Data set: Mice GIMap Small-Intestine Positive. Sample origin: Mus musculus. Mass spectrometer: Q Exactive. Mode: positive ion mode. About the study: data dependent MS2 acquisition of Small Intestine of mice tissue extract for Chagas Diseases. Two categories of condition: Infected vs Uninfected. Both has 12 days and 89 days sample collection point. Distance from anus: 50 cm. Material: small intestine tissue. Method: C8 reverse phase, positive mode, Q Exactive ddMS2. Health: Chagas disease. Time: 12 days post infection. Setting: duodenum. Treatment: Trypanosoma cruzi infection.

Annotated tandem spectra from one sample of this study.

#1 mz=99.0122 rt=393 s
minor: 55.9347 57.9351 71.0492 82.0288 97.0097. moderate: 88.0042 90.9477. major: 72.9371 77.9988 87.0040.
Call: Not annotated.

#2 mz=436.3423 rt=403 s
minor: 70.0652 123.1366 152.0560 153.0401 298.0352 430.4506. moderate: 57.0701 [C4H9+] 71.0857 [C5H11+] 167.0338 [C8H7O4+]. major: 149.0235 [C8H5O3+].
Call: C26H46NO4+; most likely C26H42O4 as [M+NH4]+. No structure assigned. Class: Benzene and substituted derivatives.

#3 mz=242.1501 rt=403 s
moderate: 72.0809 [C4H10N+ (C7H10N2O3 lost)] 72.9373 84.0807 [C5H10N+ (C6H10N2O3 lost)] 200.9250 208.8837. major: 84.0444 [C4H6NO+ (C7H14N2O2 lost)] 86.0964 [C5H12N+ (C6H8N2O3 lost)] 197.1287 [C10H17N2O2+ (CH3NO lost)] 225.1231 [C11H17N2O3+ (NH3 lost)] 225.1596.
Call: Composition C11H20N3O3+; not identified further. Class: Carboxylic acids and derivatives.
Candidates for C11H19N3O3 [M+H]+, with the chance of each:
CC(C)CC1NC(=O)C(CCC(N)=O)NC1=O: 0.26
3-(5-butan-2-yl-3,6-dioxopiperazin-2-yl)propanamide, CCC(C)C1NC(=O)C(CCC(N)=O)NC1=O (in silico): 0.07
none of these: 0.67

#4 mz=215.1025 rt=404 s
moderate: 95.0856 [C7H11+ (C2H4N2O4 lost)] 98.0965 [C6H12N+ (C3H3NO4 lost)] 141.1023 [C7H13N2O+ (C2H2O3 lost)] 169.0971 [C8H13N2O2+ (CH2O2 lost)] 197.0925 [C9H13N2O3+ (H2O lost)]. major: 70.0652 [C4H8N+ (C5H7NO4 lost)] 72.0809 [C4H10N+ (C5H5NO4 lost)] 84.0808 [C5H10N+ (C4H5NO4 lost)] 86.0963 [C5H12N+ (C4H3NO4 lost)] 169.1332.
Call: C9H15N2O4+; most likely C9H14N2O4 as [M+H]+. No structure assigned.

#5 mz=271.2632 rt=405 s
moderate: 55.0546 [C4H7+] 69.0700 [C5H9+] 71.0856 [C5H11+] 81.0700 [C6H9+ (C11H26O2 lost)] 95.0855 [C7H11+ (C10H24O2 lost)] 201.9800. major: 57.0702 [C4H9+] 155.9741 229.9747 271.2632 [C17H35O2+ precursor].
Call: C17H35O2+; most likely C17H34O2 as [M+H]+. No structure assigned. Class: Fatty Acyls.

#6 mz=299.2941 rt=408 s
moderate: 55.0546 [C4H7+] 69.0701 [C5H9+] 71.0856 [C5H11+] 81.0699 [C6H9+] 83.0855 [C6H11+] 95.0855 [C7H11+] 97.1014 [C7H13+] 103.0754 [C5H11O2+ (C14H28 lost)]. major: 57.0702 [C4H9+] 299.2943 [C19H39O2+ precursor].
Call: Ion C19H39O2+; neutral C19H38O2, RDBE 1; structure open.

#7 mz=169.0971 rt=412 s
moderate: 72.0444 [C3H6NO+ (C5H7NO lost)] 81.0699 [C6H9+ (C2H4N2O2 lost)] 84.0443 [C4H6NO+ (C4H7NO lost)] 98.0600 [C5H8NO+ (C3H5NO lost)] 99.0553 [C4H7N2O+ (C4H6O lost)] 123.9643 141.0658 [C6H9N2O2+ (C2H4 lost)] 141.1022 [C7H13N2O+ (CO lost)]. major: 70.0652 [C4H8N+ (C4H5NO2 lost)] 169.0970 [C8H13N2O2+ precursor].
Call: Composition C8H13N2O2+; not identified further.

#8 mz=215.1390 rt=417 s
moderate: 84.0445 [C4H6NO+ (C6H13NO2 lost)] 95.0856 [C7H11+ (C3H8N2O3 lost)] 197.0921. major: 70.0652 [C4H8N+ (C6H11NO3 lost)] 72.0808 [C4H10N+ (C6H9NO3 lost)] 84.0810 [C5H10N+ (C5H9NO3 lost)] 86.0966 [C5H12N+ (C5H7NO3 lost)] 169.0970 [C8H13N2O2+ (C2H6O lost)] 169.1335 [C9H17N2O+ (CH2O2 lost)] 215.1380 [C10H19N2O3+ precursor].
Call: C10H19N2O3+; most likely C10H18N2O3 as [M+H]+. No structure assigned. Class: Carboxylic acids and derivatives.

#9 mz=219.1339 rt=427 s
moderate: 60.0447 [C2H6NO+ (C7H13NO3 lost)] 86.0964 [C5H12N+ (C4H7NO4 lost)] 93.0702 [C7H9+ (C2H10N2O4 lost)] 195.9435. major: 72.0808 [C4H10N+ (C5H9NO4 lost)] 113.0597 [C6H9O2+ (C3H10N2O2 lost)] 120.0807 [C8H10N+ (CH9NO4 lost)] 136.9312 154.9416 172.9528.
Call: C9H19N2O4+; most likely C9H18N2O4 as [M+H]+. No structure assigned. Class: Carboxylic acids and derivatives.

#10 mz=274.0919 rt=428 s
moderate: 60.0447 [C2H6NO+] 86.0963 [C5H12N+ (C6H4O7 lost)] 122.0598 [C7H8NO+ (C4H8O6 lost)] 123.0438 [C7H7O2+ (C4H9NO5 lost)] 151.0390 [C8H7O3+ (C3H9NO4 lost)] 179.0337 [C9H7O4+ (C2H9NO3 lost)] 197.0444 [C9H9O5+ (C2H7NO2 lost)]. major: 121.0285 [C7H5O2+ (C4H11NO5 lost)] 167.0338 [C8H7O4+ (C3H9NO3 lost)] 274.0919 [C11H16NO7+ precursor].
Call: C11H16NO7+; most likely C11H19NO9 as [M+H-2H2O]+. No structure assigned. Class: Organooxygen compounds.
Candidates, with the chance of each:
N-acetylneuraminate, CC(=O)NC1C(O)CC(O)(C(=O)O)OC1C(O)C(O)CO as [M+H-2H2O]+: 0.30
5-N-Acetyl-2-deoxy-2,3-didehydro-neuraminic acid, CC(=O)NC1C(O)C=C(C(=O)O)OC1C(O)C(O)CO as [M+H-H2O]+: 0.21
N-acetyl-2,7-anhydro-alpha-neuraminic acid, CC(=O)NC1C(O)CC2(C(=O)O)OC(C(O)CO)C1O2 as [M+H-H2O]+: 0.04
CC(=O)NC1C2CC(O)(OC1C(O)C(O)CO)C(=O)O2 as [M+H-H2O]+: 0.04
none of these: 0.41

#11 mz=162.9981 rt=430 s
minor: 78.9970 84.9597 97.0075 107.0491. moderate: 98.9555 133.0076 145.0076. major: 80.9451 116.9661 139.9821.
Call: Not annotated.

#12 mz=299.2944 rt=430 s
moderate: 55.0545 [C4H7+] 69.0700 [C5H9+] 71.0856 [C5H11+] 81.0699 [C6H9+] 83.0855 [C6H11+] 95.0854 [C7H11+] 97.1011 [C7H13+] 103.0755 [C5H11O2+ (C14H28 lost)]. major: 57.0702 [C4H9+] 299.2943 [C19H39O2+ precursor].
Call: Formula only (level 4): C19H38O2, [M+H]+.

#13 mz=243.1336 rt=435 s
moderate: 70.0652 [C4H8N+ (C7H11NO4 lost)] 84.0808 [C5H10N+ (C6H9NO4 lost)] 127.0502 [C5H7N2O2+ (C6H12O2 lost)] 132.1019 [C6H14NO2+ (C5H5NO2 lost)] 142.9816 225.1250. major: 84.0444 [C4H6NO+ (C7H13NO3 lost)] 86.0964 [C5H12N+ (C6H7NO4 lost)] 155.9743 197.1285 [C10H17N2O2+ (CH2O2 lost)].
Call: Composition C11H19N2O4+; not identified further.

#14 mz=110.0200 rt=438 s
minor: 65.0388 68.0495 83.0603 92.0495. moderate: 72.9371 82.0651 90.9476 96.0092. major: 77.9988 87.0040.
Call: Unknown.

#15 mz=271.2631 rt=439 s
moderate: 55.0546 [C4H7+] 67.0543 [C5H7+] 69.0700 [C5H9+] 71.0856 [C5H11+] 81.0699 [C6H9+ (C11H26O2 lost)] 83.0855 [C6H11+ (C11H24O2 lost)] 95.0855 [C7H11+ (C10H24O2 lost)] 103.0753 [C5H11O2+ (C12H24 lost)]. major: 57.0702 [C4H9+] 271.2634 [C17H35O2+ precursor].
Call: C17H35O2+; most likely C17H34O2 as [M+H]+. No structure assigned. Class: Fatty Acyls.

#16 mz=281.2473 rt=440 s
major: 55.0546 [C4H7+] 67.0543 [C5H7+] 69.0700 [C5H9+] 81.0699 [C6H9+] 83.0856 [C6H11+ (C12H22O2 lost)] 95.0855 [C7H11+ (C11H22O2 lost)] 97.1012 [C7H13+ (C11H20O2 lost)] 109.1012 [C8H13+ (C10H20O2 lost)] 234.9998 245.2263 [C18H29+ (2 H2O lost)].
Call: Composition C18H33O2+; not identified further. Class: Fatty Acyls.

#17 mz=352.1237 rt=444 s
moderate: 60.0445 [C2H6NO+] 112.0394 [C5H6NO2+] 151.0387 [C8H7O3+] 167.0334 [C8H7O4+ (C5H15NO6 lost)] 179.0340 [C9H7O4+ (C4H15NO6 lost)] 196.0603 197.0444 334.1134 [C13H20NO9+ (H2O lost)]. major: 121.0283 [C7H5O2+] 274.0920 [C11H16NO7+ (C2H6O3 lost)].
Call: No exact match. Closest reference: Aceneuramic acid, CC(=O)NC(C(O)CC(=O)C(=O)O)C(O)C(O)C(O)CO ([M+H]+ 310.1133), shifted by +42.0106 (+C2H2O). That gives C13H21NO10 ([M+H]+). Reads as an acetyl group added.

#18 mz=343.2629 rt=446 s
moderate: 67.0543 [C5H7+] 79.0544 [C6H7+] 107.0856 [C8H11+] 119.0856 [C9H11+] 131.0860 [C10H11+] 133.1012 [C10H13+]. major: 91.0543 [C7H7+] 93.0697 [C7H9+] 95.0856 [C7H11+] 343.2630 [C23H35O2+ precursor].
Call: The ion is best explained as C23H35O2+.

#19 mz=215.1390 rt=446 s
moderate: 86.0964 [C5H12N+ (C5H7NO3 lost)] 95.0856 [C7H11+ (C3H8N2O3 lost)] 98.0965 [C6H12N+ (C4H7NO3 lost)] 127.0862 [C6H11N2O+ (C4H8O2 lost)] 169.0973 [C8H13N2O2+ (C2H6O lost)] 197.0925. major: 70.0652 [C4H8N+ (C6H11NO3 lost)] 72.0808 [C4H10N+ (C6H9NO3 lost)] 84.0807 [C5H10N+ (C5H9NO3 lost)] 215.1410 [C10H19N2O3+ precursor].
Call: C10H19N2O3+; most likely C10H18N2O3 as [M+H]+. No structure assigned. Class: Carboxylic acids and derivatives.

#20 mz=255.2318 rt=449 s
major: 55.0546 [C4H7+] 57.0702 [C4H9+ (C12H22O2 lost)] 69.0700 [C5H9+ (C11H22O2 lost)] 71.0855 [C5H11+ (C11H20O2 lost)] 81.0698 [C6H9+ (C10H22O2 lost)] 83.0854 [C6H11+ (C10H20O2 lost)] 93.0697 [C7H9+ (C9H22O2 lost)] 95.0854 [C7H11+ (C9H20O2 lost)] 97.1011 [C7H13+ (C9H18O2 lost)] 219.2110 [C16H27+ (2 H2O lost)].
Call: Composition C16H31O2+; not identified further. Class: Fatty Acyls.
